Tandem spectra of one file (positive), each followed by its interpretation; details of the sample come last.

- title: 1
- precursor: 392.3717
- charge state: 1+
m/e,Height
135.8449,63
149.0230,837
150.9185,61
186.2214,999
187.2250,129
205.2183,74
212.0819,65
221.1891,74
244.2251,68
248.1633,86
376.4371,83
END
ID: Not annotated. RT 12.0 min.

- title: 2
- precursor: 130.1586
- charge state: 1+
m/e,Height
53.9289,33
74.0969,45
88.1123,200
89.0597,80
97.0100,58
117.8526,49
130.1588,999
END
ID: The ion is C8H20N+. Likely class: Organonitrogen compounds. RT 12.5 min.
Peak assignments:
130.1588 precursor
88.1123 C5H14N+ loss of C3H6
74.0969 C4H12N+ loss of C4H8

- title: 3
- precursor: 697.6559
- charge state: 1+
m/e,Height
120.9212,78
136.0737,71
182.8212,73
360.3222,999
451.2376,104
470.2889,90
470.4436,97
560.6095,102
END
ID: The ion is C44H86N2NaO2+. This ion alone may not settle the call. RT 13.5 min.
Peak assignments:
560.6095 C39H78N+
360.3222 C22H43NNaO+
136.0737 C6H11NNaO+

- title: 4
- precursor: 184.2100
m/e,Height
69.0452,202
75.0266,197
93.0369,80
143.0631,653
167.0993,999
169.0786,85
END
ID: Unknown. RT 12.9 min.

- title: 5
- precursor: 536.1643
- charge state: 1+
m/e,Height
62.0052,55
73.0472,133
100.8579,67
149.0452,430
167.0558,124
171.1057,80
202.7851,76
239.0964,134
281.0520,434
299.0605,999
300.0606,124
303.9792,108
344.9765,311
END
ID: Unassigned. RT 13.2 min.

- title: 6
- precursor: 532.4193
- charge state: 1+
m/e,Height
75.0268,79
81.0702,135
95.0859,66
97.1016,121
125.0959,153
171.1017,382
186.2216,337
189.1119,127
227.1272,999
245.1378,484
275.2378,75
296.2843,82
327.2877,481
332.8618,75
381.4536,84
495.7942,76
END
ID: The ion is C29H58NO7+. Likely class: Glycerolipids. RT 12.4 min.
Peak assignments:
327.2877 C20H39O3+
275.2378 C19H31O+
245.1378 C12H21O5+
227.1272 C12H19O4+
189.1119 C9H17O4+
186.2216 C12H28N+
171.1017 C9H15O3+
125.0959 C8H13O+
97.1016 C7H13+
95.0859 C7H11+
81.0702 C6H9+

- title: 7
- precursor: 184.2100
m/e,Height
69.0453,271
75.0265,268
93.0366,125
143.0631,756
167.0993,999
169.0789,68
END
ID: No confident match or formula. RT 12.0 min.

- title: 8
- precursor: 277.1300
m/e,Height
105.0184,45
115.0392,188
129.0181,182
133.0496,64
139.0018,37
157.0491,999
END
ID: Unknown. RT 12.5 min.

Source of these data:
Organisms in the study include: Bacteria, Fungi
Acquired on: Q Exactive Plus
Preparation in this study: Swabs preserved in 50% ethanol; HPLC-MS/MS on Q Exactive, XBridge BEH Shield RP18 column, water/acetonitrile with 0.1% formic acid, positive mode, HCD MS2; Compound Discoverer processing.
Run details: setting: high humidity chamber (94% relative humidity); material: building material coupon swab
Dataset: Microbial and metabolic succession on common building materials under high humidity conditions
Keywords: metabolomics, built environment
